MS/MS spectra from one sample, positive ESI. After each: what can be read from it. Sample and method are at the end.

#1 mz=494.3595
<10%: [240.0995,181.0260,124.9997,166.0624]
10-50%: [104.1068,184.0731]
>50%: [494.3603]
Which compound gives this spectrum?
Likely formula C25H52NO6P ([M+H]+, ion C25H53NO6P+). Estimated probability 0.97. Observed at 23.7 min.
Fragment ions: m/z 104.1068 C5H14NO+ | m/z 124.9997 C2H6O4P+ | m/z 181.0260 C5H10O5P+ | m/z 184.0731 C5H15NO4P+ | m/z 240.0995 C8H19NO5P+ | m/z 494.3603 C25H53NO6P+ precursor

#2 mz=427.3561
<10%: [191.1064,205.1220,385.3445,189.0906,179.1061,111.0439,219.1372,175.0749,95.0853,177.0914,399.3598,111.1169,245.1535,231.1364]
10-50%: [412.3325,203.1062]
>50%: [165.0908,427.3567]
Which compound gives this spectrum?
The ion is C29H47O2+. Another ion of the same compound would help confirm this. Estimated probability 0.92. Observed at 39.7 min.
Fragment ions: m/z 111.0439 C6H7O2+ | m/z 165.0908 C10H13O2+ | m/z 179.1061 C11H15O2+ | m/z 189.0906 C12H13O2+ | m/z 191.1064 C12H15O2+ | m/z 203.1062 C13H15O2+ | m/z 205.1220 C13H17O2+ | m/z 385.3445 C27H45O+ (loss of C2H2O) | m/z 412.3325 C28H44O2+• | m/z 427.3567 C29H47O2+ precursor

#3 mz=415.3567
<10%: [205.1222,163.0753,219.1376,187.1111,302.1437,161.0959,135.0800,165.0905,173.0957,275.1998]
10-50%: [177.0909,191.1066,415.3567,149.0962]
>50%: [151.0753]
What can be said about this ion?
The ion is C28H47O2+. Estimated probability 0.99. Observed at 40.1 min.
Fragment ions: m/z 149.0962 C10H13O+ | m/z 151.0753 C9H11O2+ | m/z 163.0753 C10H11O2+ | m/z 177.0909 C11H13O2+ | m/z 191.1066 C12H15O2+ | m/z 205.1222 C13H17O2+ | m/z 415.3567 C28H47O2+ precursor

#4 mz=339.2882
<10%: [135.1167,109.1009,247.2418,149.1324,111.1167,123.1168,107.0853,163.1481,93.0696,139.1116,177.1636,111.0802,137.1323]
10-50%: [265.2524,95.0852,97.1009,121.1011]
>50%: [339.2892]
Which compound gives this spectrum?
The ion is C21H39O3+. Estimated probability 1.00. Observed at 24.6 min.
Fragment ions: m/z 93.0696 C7H9+ | m/z 95.0852 C7H11+ | m/z 97.1009 C7H13+ | m/z 107.0853 C8H11+ | m/z 109.1009 C8H13+ | m/z 111.0802 C7H11O+ | m/z 111.1167 C8H15+ | m/z 121.1011 C9H13+ | m/z 123.1168 C9H15+ | m/z 135.1167 C10H15+ | m/z 137.1323 C10H17+ | m/z 139.1116 C9H15O+ | m/z 149.1324 C11H17+ | m/z 163.1481 C12H19+ | m/z 177.1636 C13H21+ | m/z 247.2418 C18H31+ (loss of C3H8O3) | m/z 265.2524 C18H33O+ (loss of C3H6O2) | m/z 339.2892 C21H39O3+ precursor

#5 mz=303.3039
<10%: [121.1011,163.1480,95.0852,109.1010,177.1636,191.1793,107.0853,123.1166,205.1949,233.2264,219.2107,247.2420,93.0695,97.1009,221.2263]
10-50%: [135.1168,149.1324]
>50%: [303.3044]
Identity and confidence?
The ion is C22H39+. Estimated probability 1.00. Observed at 37.3 min.
Fragment ions: m/z 93.0695 C7H9+ | m/z 95.0852 C7H11+ | m/z 97.1009 C7H13+ | m/z 107.0853 C8H11+ | m/z 109.1010 C8H13+ | m/z 121.1011 C9H13+ | m/z 123.1166 C9H15+ | m/z 135.1168 C10H15+ | m/z 149.1324 C11H17+ | m/z 163.1480 C12H19+ | m/z 177.1636 C13H21+ | m/z 191.1793 C14H23+ | m/z 205.1949 C15H25+ (loss of C7H14) | m/z 219.2107 C16H27+ (loss of C6H12) | m/z 221.2263 C16H29+ (loss of C6H10) | m/z 233.2264 C17H29+ (loss of C5H10) | m/z 247.2420 C18H31+ (loss of C4H8) | m/z 303.3044 C22H39+ precursor

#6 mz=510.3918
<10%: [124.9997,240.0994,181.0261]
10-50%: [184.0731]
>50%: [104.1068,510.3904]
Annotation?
Lipid LPC O-18:0 (C26H56NO6P, [M+H]+), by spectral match. Observed at 27.4 min.
Fragment ions: m/z 104.1068 C5H14NO+ | m/z 124.9997 C2H6O4P+ | m/z 181.0261 C5H10O5P+ | m/z 184.0731 C5H15NO4P+ | m/z 240.0994 C8H19NO5P+ | m/z 510.3904 C26H57NO6P+ precursor

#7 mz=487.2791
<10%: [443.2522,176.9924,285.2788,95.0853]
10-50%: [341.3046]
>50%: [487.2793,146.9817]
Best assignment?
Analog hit: LPA 18:0 | [M+Na]+ | delta +26.0157 | +C2H2. (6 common, 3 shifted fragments) So [M+Na]+ of C23H45O7P. Probably C2H2 more (two carbons and a double bond); the site is not known. The formula is firmer than the structure. Observed at 23.9 min.
Fragment ions: m/z 95.0853 C7H11+ | m/z 146.9817 C2H5NaO4P+ | m/z 176.9924 C3H7NaO5P+ | m/z 285.2788 C18H37O2+ | m/z 341.3046 C21H41O3+ | m/z 443.2522 C21H41NaO6P+ (loss of C2H4O) | m/z 487.2793 C23H45NaO7P+ precursor

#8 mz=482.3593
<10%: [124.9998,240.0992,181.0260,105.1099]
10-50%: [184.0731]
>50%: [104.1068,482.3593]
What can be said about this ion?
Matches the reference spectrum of LPC O-16:0: C24H52NO6P, ion [M+H]+. Ambiguous: PC O-16:0 fits too. Observed at 22.4 min.
Fragment ions: m/z 104.1068 C5H14NO+ | m/z 124.9998 C2H6O4P+ | m/z 181.0260 C5H10O5P+ | m/z 184.0731 C5H15NO4P+ | m/z 240.0992 C8H19NO5P+ | m/z 482.3593 C24H53NO6P+ precursor

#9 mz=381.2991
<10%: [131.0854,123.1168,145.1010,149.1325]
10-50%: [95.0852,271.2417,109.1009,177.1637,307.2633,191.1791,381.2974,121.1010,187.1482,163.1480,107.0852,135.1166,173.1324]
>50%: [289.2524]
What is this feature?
Likely formula C23H40O4 ([M+H]+, ion C23H41O4+). Likely class: Glycerolipids. Estimated probability 0.95. Observed at 23.2 min.
Fragment ions: m/z 95.0852 C7H11+ | m/z 107.0852 C8H11+ | m/z 109.1009 C8H13+ | m/z 121.1010 C9H13+ | m/z 123.1168 C9H15+ | m/z 131.0854 C10H11+ | m/z 135.1166 C10H15+ | m/z 145.1010 C11H13+ | m/z 149.1325 C11H17+ | m/z 163.1480 C12H19+ | m/z 173.1324 C13H17+ | m/z 177.1637 C13H21+ | m/z 187.1482 C14H19+ | m/z 191.1791 C14H23+ | m/z 271.2417 C20H31+ | m/z 289.2524 C20H33O+ (loss of C3H8O3) | m/z 307.2633 C20H35O2+ (loss of C3H6O2) | m/z 381.2974 C23H41O4+ precursor

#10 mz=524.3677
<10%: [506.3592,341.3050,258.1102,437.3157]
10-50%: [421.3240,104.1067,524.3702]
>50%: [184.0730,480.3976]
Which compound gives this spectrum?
Fragments are those of a lysophosphatidylcholine. Mass fits LPC 18:0, C26H54NO7P, as [M+H]+. The spectrum gives chain length, not branching or attachment site. Observed at 31.1 min.
Fragment ions: m/z 104.1067 C5H14NO+ | m/z 184.0730 C5H15NO4P+ | m/z 506.3592 C26H53NO6P+ (loss of H2O) | m/z 524.3702 C26H55NO7P+ precursor

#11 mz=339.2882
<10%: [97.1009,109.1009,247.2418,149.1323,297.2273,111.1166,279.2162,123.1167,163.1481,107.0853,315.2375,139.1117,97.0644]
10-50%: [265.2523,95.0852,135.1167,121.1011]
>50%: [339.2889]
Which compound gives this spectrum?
The ion is C21H39O3+. Estimated probability 1.00. Observed at 25.6 min.
Fragment ions: m/z 95.0852 C7H11+ | m/z 97.0644 C6H9O+ | m/z 97.1009 C7H13+ | m/z 107.0853 C8H11+ | m/z 109.1009 C8H13+ | m/z 111.1166 C8H15+ | m/z 121.1011 C9H13+ | m/z 123.1167 C9H15+ | m/z 135.1167 C10H15+ | m/z 139.1117 C9H15O+ | m/z 149.1323 C11H17+ | m/z 163.1481 C12H19+ | m/z 247.2418 C18H31+ (loss of C3H8O3) | m/z 265.2523 C18H33O+ (loss of C3H6O2) | m/z 339.2889 C21H39O3+ precursor

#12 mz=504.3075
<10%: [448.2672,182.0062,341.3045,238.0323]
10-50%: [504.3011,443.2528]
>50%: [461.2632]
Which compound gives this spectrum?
LPE 18:0, C23H48NO7P, [M+Na]+ (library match). Observed at 24.2 min.
Fragment ions: m/z 341.3045 C21H41O3+ | m/z 443.2528 C21H41NaO6P+ (loss of C2H7NO) | m/z 461.2632 C21H43NaO7P+ (loss of C2H5N) | m/z 504.3011 C23H48NNaO7P+ precursor

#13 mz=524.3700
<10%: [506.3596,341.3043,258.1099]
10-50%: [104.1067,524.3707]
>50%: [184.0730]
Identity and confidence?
LPC 18:0, C26H54NO7P, [M+H]+; lysophosphatidylcholine by its class-specific fragments. Observed at 27.1 min.
Fragment ions: m/z 104.1067 C5H14NO+ | m/z 184.0730 C5H15NO4P+ | m/z 506.3596 C26H53NO6P+ (loss of H2O) | m/z 524.3707 C26H55NO7P+ precursor

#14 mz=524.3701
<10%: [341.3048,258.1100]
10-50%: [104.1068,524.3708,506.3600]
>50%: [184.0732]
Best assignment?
Lipid: LPC 18:0 (C26H54NO7P, [M+H]+). Observed at 26.0 min.
Fragment ions: m/z 104.1068 C5H14NO+ | m/z 184.0732 C5H15NO4P+ | m/z 506.3600 C26H53NO6P+ (loss of H2O) | m/z 524.3708 C26H55NO7P+ precursor

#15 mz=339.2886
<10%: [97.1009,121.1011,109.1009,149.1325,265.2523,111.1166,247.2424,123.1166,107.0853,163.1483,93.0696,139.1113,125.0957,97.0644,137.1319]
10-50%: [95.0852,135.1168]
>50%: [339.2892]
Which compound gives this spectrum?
The ion is C21H39O3+. Estimated probability 1.00. Observed at 40.6 min.
Fragment ions: m/z 93.0696 C7H9+ | m/z 95.0852 C7H11+ | m/z 97.0644 C6H9O+ | m/z 97.1009 C7H13+ | m/z 107.0853 C8H11+ | m/z 109.1009 C8H13+ | m/z 111.1166 C8H15+ | m/z 121.1011 C9H13+ | m/z 123.1166 C9H15+ | m/z 125.0957 C8H13O+ | m/z 135.1168 C10H15+ | m/z 137.1319 C10H17+ | m/z 139.1113 C9H15O+ | m/z 149.1325 C11H17+ | m/z 163.1483 C12H19+ | m/z 247.2424 C18H31+ (loss of C3H8O3) | m/z 265.2523 C18H33O+ (loss of C3H6O2) | m/z 339.2892 C21H39O3+ precursor

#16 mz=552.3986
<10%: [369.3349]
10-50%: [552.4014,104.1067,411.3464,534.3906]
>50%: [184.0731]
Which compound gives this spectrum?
lysophosphatidylcholine; LPC 20:0; C28H58NO7P; [M+H]+. Observed at 29.4 min.
Fragment ions: m/z 104.1067 C5H14NO+ | m/z 184.0731 C5H15NO4P+ | m/z 411.3464 C25H47O4+ | m/z 534.3906 C28H57NO6P+ (loss of H2O) | m/z 552.4014 C28H59NO7P+ precursor

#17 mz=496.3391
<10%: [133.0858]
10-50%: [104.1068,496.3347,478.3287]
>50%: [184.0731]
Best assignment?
lysophosphatidylcholine; LPC 16:0; C24H50NO7P; [M+H]+. Observed at 23.5 min.
Fragment ions: m/z 104.1068 C5H14NO+ | m/z 184.0731 C5H15NO4P+ | m/z 478.3287 C24H49NO6P+ (loss of H2O) | m/z 496.3347 C24H51NO7P+ precursor

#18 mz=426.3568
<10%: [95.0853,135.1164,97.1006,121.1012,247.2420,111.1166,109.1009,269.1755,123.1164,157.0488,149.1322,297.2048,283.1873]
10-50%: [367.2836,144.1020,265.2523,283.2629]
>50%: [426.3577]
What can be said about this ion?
The ion is C25H48NO4+. Likely class: Fatty Acyls. Estimated probability 1.00. Observed at 23.7 min.
Fragment ions: m/z 95.0853 C7H11+ | m/z 97.1006 C7H13+ | m/z 109.1009 C8H13+ | m/z 111.1166 C8H15+ | m/z 121.1012 C9H13+ | m/z 123.1164 C9H15+ | m/z 135.1164 C10H15+ | m/z 144.1020 C7H14NO2+ | m/z 149.1322 C11H17+ | m/z 157.0488 C7H9O4+ | m/z 247.2420 C18H31+ | m/z 265.2523 C18H33O+ | m/z 269.1755 C15H25O4+ | m/z 283.2629 C18H35O2+ | m/z 297.2048 C17H29O4+ | m/z 367.2836 C22H39O4+ (loss of C3H9N) | m/z 426.3577 C25H48NO4+ precursor

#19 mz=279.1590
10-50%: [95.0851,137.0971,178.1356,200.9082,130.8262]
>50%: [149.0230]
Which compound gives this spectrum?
Likely formula C16H22O4 ([M+H]+, ion C16H23O4+). Estimated probability 0.91. Observed at 27.4 min.
Fragment ions: m/z 95.0851 C7H11+ | m/z 149.0230 C8H5O3+ | m/z 178.1356 C12H18O+•
Ranked candidates for C16H22O4 [M+H]+: Dibutyl phthalate, CCCCOC(=O)c1ccccc1C(=O)OCCCC 30% | Diisobutyl phthalate, CC(C)COC(=O)c1ccccc1C(=O)OCC(C)C 4% | not listed 66%

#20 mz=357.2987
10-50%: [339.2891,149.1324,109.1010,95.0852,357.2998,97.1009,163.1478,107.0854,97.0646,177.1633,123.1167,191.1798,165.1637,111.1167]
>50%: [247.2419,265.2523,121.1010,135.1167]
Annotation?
MG 18:1, C21H40O4, [M+H]+ (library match). Observed at 25.6 min.
Fragment ions: m/z 95.0852 C7H11+ | m/z 97.0646 C6H9O+ | m/z 97.1009 C7H13+ | m/z 107.0854 C8H11+ | m/z 109.1010 C8H13+ | m/z 111.1167 C8H15+ | m/z 121.1010 C9H13+ | m/z 123.1167 C9H15+ | m/z 135.1167 C10H15+ | m/z 149.1324 C11H17+ | m/z 163.1478 C12H19+ | m/z 165.1637 C12H21+ | m/z 177.1633 C13H21+ | m/z 191.1798 C14H23+ | m/z 247.2419 C18H31+ | m/z 265.2523 C18H33O+ (loss of C3H8O3) | m/z 339.2891 C21H39O3+ (loss of H2O) | m/z 357.2998 C21H41O4+ precursor

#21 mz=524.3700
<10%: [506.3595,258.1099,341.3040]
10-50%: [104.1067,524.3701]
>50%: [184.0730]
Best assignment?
[M+H]+ of LPC 18:0, C26H54NO7P (rule-based lipid annotation). The spectrum gives chain length, not branching or attachment site. Observed at 29.2 min.
Fragment ions: m/z 104.1067 C5H14NO+ | m/z 184.0730 C5H15NO4P+ | m/z 506.3595 C26H53NO6P+ (loss of H2O) | m/z 524.3701 C26H55NO7P+ precursor

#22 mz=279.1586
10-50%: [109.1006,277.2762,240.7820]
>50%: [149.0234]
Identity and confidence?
Likely formula C16H22O4 ([M+H]+, ion C16H23O4+). Estimated probability 0.94. Observed at 32.8 min.
Fragment ions: m/z 109.1006 C8H13+ | m/z 149.0234 C8H5O3+
Ranked candidates for C16H22O4 [M+H]+: Dibutyl phthalate, CCCCOC(=O)c1ccccc1C(=O)OCCCC 30% | Diisobutyl phthalate, CC(C)COC(=O)c1ccccc1C(=O)OCC(C)C 8% | Octyl hydrogen phthalate, CCCCCCCCOC(=O)c1ccccc1C(=O)O 7% | not listed 55%

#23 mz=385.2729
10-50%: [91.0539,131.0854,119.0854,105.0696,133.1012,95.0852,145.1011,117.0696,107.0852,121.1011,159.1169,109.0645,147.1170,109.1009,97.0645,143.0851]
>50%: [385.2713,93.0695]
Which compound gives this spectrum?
The ion is C25H37O3+. Estimated probability 1.00. Observed at 35.7 min.
Fragment ions: m/z 91.0539 C7H7+ | m/z 93.0695 C7H9+ | m/z 95.0852 C7H11+ | m/z 97.0645 C6H9O+ | m/z 105.0696 C8H9+ | m/z 107.0852 C8H11+ | m/z 109.0645 C7H9O+ | m/z 109.1009 C8H13+ | m/z 117.0696 C9H9+ | m/z 119.0854 C9H11+ | m/z 121.1011 C9H13+ | m/z 131.0854 C10H11+ | m/z 133.1012 C10H13+ | m/z 143.0851 C11H11+ | m/z 145.1011 C11H13+ | m/z 147.1170 C11H15+ | m/z 159.1169 C12H15+ | m/z 385.2713 C25H37O3+ precursor

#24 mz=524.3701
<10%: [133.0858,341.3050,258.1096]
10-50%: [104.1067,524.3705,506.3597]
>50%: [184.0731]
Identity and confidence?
lysophosphatidylcholine; LPC 18:0; C26H54NO7P; [M+H]+. Observed at 28.1 min.
Fragment ions: m/z 104.1067 C5H14NO+ | m/z 184.0731 C5H15NO4P+ | m/z 506.3597 C26H53NO6P+ (loss of H2O) | m/z 524.3705 C26H55NO7P+ precursor

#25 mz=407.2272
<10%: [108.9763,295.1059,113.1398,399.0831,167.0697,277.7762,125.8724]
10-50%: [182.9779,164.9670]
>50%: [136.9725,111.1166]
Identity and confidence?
Likely formula C20H38O4S2 ([M+H]+, ion C20H39O4S2+). Estimated probability 0.97. Observed at 30.6 min.
Fragment ions: m/z 111.1166 C8H15+ | m/z 136.9725 C3H5O2S2+ | m/z 164.9670 C4H5O3S2+ | m/z 167.0697 C9H11O3+ | m/z 182.9779 C4H7O4S2+
Ranked candidates for C20H38O4S2 [M+H]+: CCCCC(CC)COC(=O)CSSCC(=O)OCC(CC)CCCC 26% | CC(C)CCCCCOC(=O)CSSCC(=O)OCCCCCC(C)C 12% | octyl 2-[(2-octoxy-2-oxoethyl)disulfanyl]acetate, CCCCCCCCOC(=O)CSSCC(=O)OCCCCCCCC 6% | not listed 56%

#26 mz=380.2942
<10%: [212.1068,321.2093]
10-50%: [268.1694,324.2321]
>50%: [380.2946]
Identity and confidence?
Likely formula C26H37NO ([M+H]+, ion C26H38NO+). Estimated probability 0.92. Observed at 27.0 min.
Fragment ions: m/z 212.1068 C14H14NO+ | m/z 268.1694 C18H22NO+ | m/z 324.2321 C22H30NO+ (loss of C4H8) | m/z 380.2946 C26H38NO+ precursor
Ranked candidates for C26H37NO [M+H]+: 2-phenyl-N-(2,4,6-tritert-butylphenyl)acetamide, CC(C)(C)c1cc(C(C)(C)C)c(NC(=O)Cc2ccccc2)c(C(C)(C)C)c1 22% | Cc1ccc(C(=O)Nc2c(C(C)(C)C)cc(C(C)(C)C)cc2C(C)(C)C)cc1 (in silico) 4% | not listed 74%

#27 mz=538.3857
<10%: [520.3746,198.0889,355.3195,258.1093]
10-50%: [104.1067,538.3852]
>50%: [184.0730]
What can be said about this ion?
[M+H]+ of LPC 19:0, C27H56NO7P (rule-based lipid annotation). Observed at 26.7 min.
Fragment ions: m/z 104.1067 C5H14NO+ | m/z 184.0730 C5H15NO4P+ | m/z 198.0889 C6H17NO4P+ | m/z 520.3746 C27H55NO6P+ (loss of H2O) | m/z 538.3852 C27H57NO7P+ precursor

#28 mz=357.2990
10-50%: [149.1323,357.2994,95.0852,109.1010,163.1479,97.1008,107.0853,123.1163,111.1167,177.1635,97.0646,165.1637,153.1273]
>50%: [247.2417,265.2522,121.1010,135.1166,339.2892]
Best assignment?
MG 18:1, C21H40O4, [M+H]+ (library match). Observed at 24.6 min.
Fragment ions: m/z 95.0852 C7H11+ | m/z 97.0646 C6H9O+ | m/z 97.1008 C7H13+ | m/z 107.0853 C8H11+ | m/z 109.1010 C8H13+ | m/z 111.1167 C8H15+ | m/z 121.1010 C9H13+ | m/z 123.1163 C9H15+ | m/z 135.1166 C10H15+ | m/z 149.1323 C11H17+ | m/z 153.1273 C10H17O+ | m/z 163.1479 C12H19+ | m/z 165.1637 C12H21+ | m/z 177.1635 C13H21+ | m/z 247.2417 C18H31+ | m/z 265.2522 C18H33O+ (loss of C3H8O3) | m/z 339.2892 C21H39O3+ (loss of H2O) | m/z 357.2994 C21H41O4+ precursor

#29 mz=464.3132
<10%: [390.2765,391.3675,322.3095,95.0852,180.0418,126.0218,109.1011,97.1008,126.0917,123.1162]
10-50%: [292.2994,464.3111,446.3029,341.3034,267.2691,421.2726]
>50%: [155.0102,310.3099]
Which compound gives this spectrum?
The ion is C23H47NO6P+. Estimated probability 0.99. Observed at 24.2 min.
Fragment ions: m/z 95.0852 C7H11+ | m/z 97.1008 C7H13+ | m/z 109.1011 C8H13+ | m/z 126.0917 C7H12NO+ | m/z 155.0102 C3H8O5P+ | m/z 180.0418 C5H11NO4P+ | m/z 267.2691 C18H35O+ | m/z 292.2994 C20H38N+ | m/z 310.3099 C20H40NO+ | m/z 322.3095 C21H40NO+ | m/z 341.3034 C21H41O3+ | m/z 390.2765 C20H41NO4P+ (loss of C3H6O2) | m/z 421.2726 C21H42O6P+ (loss of C2H5N) | m/z 446.3029 C23H45NO5P+ (loss of H2O) | m/z 464.3111 C23H47NO6P+ precursor

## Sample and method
Source: Papio anubis
Instrument: LTQ Orbitrap Velos (Thermo Scientific)
Study design: Study of how moderate maternal nutrient restriction causing intrauterine growth restriction affects fetal baboon cardiac tissue. Lipidomics of fetal heart tissue was done, with fetuses from control-fed or 70% diet-restricted mothers.
Preparation in this study: Lipid extraction from fetal left ventricle tissue; nanoACQUITY UPLC HSS T3 reverse-phase column, positive ESI, LTQ Orbitrap Velos, m/z 200-2000.
Material: fetal cardiac tissue
Data set: MetaboLights MTBLS426 - GNPS Sexual dimorphism in the fetal cardiac response to maternal nutrient restriction.
